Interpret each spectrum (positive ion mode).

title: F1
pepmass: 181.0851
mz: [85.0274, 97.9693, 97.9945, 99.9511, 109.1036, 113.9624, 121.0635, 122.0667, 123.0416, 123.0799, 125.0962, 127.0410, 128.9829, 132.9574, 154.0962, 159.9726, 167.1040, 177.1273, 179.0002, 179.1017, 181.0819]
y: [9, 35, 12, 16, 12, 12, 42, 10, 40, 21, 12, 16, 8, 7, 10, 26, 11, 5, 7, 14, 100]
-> No confident match or formula. Observed at 391 s.

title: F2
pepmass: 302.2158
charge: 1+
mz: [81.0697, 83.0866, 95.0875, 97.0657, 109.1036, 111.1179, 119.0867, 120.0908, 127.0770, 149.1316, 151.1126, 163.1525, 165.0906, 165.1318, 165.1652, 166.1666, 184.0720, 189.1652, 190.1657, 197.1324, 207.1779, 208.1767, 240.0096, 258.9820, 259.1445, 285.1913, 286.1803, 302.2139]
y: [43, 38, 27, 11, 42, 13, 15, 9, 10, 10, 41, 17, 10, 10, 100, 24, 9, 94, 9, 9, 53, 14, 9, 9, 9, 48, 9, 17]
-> Ion formula C16H32NO2S+; adduct and structure open. Estimated probability 0.97. Observed at 418 s.
Assigned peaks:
302.2139 C16H32NO2S+ (precursor)
189.1652 C14H21+
165.1652 C12H21+
151.1126 C10H15O+
127.0770 C7H11O2+
119.0867 C9H11+
111.1179 C8H15+
97.0657 C6H9O+
83.0866 C6H11+
81.0697 C6H9+

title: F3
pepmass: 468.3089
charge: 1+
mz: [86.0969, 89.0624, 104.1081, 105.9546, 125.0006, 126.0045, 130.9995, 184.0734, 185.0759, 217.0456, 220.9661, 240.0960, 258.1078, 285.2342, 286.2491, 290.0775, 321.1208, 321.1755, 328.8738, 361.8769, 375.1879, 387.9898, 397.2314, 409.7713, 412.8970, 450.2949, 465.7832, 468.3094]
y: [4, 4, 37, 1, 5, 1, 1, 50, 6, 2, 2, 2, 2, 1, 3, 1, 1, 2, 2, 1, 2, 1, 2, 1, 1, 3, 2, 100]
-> Level 3: LPC 14:0 | C22H46NO7P | [M+H]+. Branching and the place of the chain on the backbone are not determined. Observed at 459 s.
Assigned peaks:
468.3094 C22H47NO7P+ (precursor)
184.0734 C9H12O4+•
125.0006 C2H6O4P+
104.1081 C5H14NO+
86.0969 C5H12N+

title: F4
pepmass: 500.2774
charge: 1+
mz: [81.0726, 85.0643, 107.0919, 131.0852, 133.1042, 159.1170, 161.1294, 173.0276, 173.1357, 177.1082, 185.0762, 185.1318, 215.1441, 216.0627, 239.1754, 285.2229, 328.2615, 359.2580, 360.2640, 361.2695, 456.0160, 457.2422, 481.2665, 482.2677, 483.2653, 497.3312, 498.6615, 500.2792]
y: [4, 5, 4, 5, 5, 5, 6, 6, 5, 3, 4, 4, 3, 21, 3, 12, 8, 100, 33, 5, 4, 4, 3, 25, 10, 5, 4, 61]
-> Lipid: LPE 20:5 (C25H42NO7P, [M+H]+). Observed at 464 s.
Assigned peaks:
500.2792 C25H43NO7P+ (precursor)
482.2677 C25H41NO6P+
285.2229 C20H29O+
159.1170 C12H15+
85.0643 C5H9O+

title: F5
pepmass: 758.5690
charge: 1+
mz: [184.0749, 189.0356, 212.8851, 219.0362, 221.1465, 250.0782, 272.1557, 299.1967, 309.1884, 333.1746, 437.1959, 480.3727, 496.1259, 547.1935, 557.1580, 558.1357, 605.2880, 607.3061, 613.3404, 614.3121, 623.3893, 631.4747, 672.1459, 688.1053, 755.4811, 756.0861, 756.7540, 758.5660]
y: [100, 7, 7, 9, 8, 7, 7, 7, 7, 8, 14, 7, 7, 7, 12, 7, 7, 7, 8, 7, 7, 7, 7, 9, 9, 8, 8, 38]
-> Level 3: PC 34:2 | C42H80NO8P | [M+H]+. Observed at 444 s.
Assigned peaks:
758.5660 C42H81NO8P+ (precursor)
631.4747 C35H68O7P+
480.3727 C28H50NO5+
184.0749 C5H15NO4P+

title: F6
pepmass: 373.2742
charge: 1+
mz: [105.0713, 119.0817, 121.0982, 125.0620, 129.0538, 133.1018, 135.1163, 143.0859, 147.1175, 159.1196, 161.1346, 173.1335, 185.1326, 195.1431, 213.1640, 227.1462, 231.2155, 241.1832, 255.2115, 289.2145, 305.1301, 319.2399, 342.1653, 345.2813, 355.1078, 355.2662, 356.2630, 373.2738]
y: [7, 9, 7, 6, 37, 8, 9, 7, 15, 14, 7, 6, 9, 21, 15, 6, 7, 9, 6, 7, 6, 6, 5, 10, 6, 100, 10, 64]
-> Ion formula C24H37O3+; adduct and structure open. Likely class: Steroids and steroid derivatives. Estimated probability 0.99. Observed at 370 s.
Assigned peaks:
373.2738 C24H37O3+ (precursor)
355.2662 C24H35O2+
345.2813 C23H37O2+
255.2115 C19H27+
185.1326 C14H17+
173.1335 C13H17+
147.1175 C11H15+
143.0859 C11H11+
133.1018 C10H13+
105.0713 C8H9+

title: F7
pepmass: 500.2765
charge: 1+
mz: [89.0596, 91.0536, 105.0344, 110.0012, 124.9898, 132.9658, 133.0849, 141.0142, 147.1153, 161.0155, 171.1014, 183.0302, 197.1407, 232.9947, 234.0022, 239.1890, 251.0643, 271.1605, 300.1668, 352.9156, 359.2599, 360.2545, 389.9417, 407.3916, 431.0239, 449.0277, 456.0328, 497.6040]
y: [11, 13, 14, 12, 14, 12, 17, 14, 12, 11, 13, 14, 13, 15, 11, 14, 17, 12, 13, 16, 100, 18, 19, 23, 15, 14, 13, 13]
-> Fragments are those of a lysophosphatidylethanolamine. Mass fits LPE 20:5, C25H42NO7P, as [M+H]+. The chain is known only by its carbons and double bonds. Observed at 459 s.
Assigned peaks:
360.2545 C22H34NO3+
359.2599 C23H35O3+
110.0012 CH5NO3P+
105.0344 C7H5O+

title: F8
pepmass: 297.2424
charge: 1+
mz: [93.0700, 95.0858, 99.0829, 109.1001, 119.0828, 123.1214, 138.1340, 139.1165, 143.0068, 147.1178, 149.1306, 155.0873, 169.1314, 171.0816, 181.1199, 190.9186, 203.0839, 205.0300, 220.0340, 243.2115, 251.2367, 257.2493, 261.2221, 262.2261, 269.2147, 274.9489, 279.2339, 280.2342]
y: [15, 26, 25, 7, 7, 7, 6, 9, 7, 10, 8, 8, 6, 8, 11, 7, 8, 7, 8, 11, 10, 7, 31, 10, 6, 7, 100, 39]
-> Ion formula C18H33O3+; adduct and structure open. Estimated probability 1.00. Observed at 419 s.
Assigned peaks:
279.2339 C18H31O2+
261.2221 C18H29O+
243.2115 C18H27+
147.1178 C11H15+
95.0858 C7H11+
93.0700 C7H9+

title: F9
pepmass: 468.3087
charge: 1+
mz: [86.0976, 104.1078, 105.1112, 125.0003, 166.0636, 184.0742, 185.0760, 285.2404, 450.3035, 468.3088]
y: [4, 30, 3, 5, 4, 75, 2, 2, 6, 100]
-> Level 3: LPC 14:0 | C22H46NO7P | [M+H]+. Observed at 457 s.
Assigned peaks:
468.3088 C22H47NO7P+ (precursor)
184.0742 C5H15NO4P+
166.0636 C5H13NO3P+
125.0003 C2H6O4P+
104.1078 C5H14NO+
86.0976 C5H12N+

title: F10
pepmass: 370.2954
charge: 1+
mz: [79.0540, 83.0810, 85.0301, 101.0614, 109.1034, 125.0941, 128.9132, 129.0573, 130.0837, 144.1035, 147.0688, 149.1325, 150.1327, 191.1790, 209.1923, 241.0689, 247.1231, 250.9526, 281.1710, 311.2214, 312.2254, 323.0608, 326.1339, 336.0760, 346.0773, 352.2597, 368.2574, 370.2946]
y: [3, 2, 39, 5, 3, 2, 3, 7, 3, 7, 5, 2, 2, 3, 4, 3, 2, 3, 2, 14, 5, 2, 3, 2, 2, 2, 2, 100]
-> CAR 14:1, C21H39NO4, [M+H]+; acylcarnitine by its class-specific fragments. Observed at 455 s.
Assigned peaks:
370.2946 C21H40NO4+ (precursor)
149.1325 C11H17+
147.0688 C9H9NO+•
144.1035 C7H14NO2+
129.0573 C9H7N+•
79.0540 C6H7+

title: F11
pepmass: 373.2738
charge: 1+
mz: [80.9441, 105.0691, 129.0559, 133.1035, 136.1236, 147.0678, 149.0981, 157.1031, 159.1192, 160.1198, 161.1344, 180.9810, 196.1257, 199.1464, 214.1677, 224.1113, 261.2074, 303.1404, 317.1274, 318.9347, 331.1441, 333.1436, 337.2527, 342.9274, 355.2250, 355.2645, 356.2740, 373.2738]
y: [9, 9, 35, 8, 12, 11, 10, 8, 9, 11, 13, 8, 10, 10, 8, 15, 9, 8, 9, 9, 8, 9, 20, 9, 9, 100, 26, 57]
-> Ion formula C24H37O3+; adduct and structure open. Estimated probability 0.98. Observed at 385 s.
Assigned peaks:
373.2738 C24H37O3+ (precursor)
356.2740 C24H36O2+•
355.2645 C24H35O2+
161.1344 C12H17+
157.1031 C12H13+
129.0559 C6H9O3+

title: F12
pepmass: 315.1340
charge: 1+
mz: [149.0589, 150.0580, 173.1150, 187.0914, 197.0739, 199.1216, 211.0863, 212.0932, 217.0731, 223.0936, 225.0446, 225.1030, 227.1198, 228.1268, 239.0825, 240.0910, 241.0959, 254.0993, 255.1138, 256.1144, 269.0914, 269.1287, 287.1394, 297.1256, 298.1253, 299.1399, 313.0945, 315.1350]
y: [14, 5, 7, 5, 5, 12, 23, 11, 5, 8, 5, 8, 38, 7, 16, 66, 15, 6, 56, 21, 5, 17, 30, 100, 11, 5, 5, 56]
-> C17H19N2O4+; most likely C17H18N2O4 as [M+H]+. No structure assigned. Estimated probability 0.94. Observed at 352 s.
Assigned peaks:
315.1350 C17H19N2O4+ (precursor)
297.1256 C17H17N2O3+
255.1138 C15H15N2O2+
240.0910 C14H12N2O2+•
239.0825 C14H11N2O2+
227.1198 C14H15N2O+
225.1030 C14H13N2O+
212.0932 C10H14NO4+

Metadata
Species: Mus musculus
Acquired on: maXis 4G
Dose: undiluted
Material: peripheral blood plasma
Extract: methanol
Setting: specific-pathogen-free
Study: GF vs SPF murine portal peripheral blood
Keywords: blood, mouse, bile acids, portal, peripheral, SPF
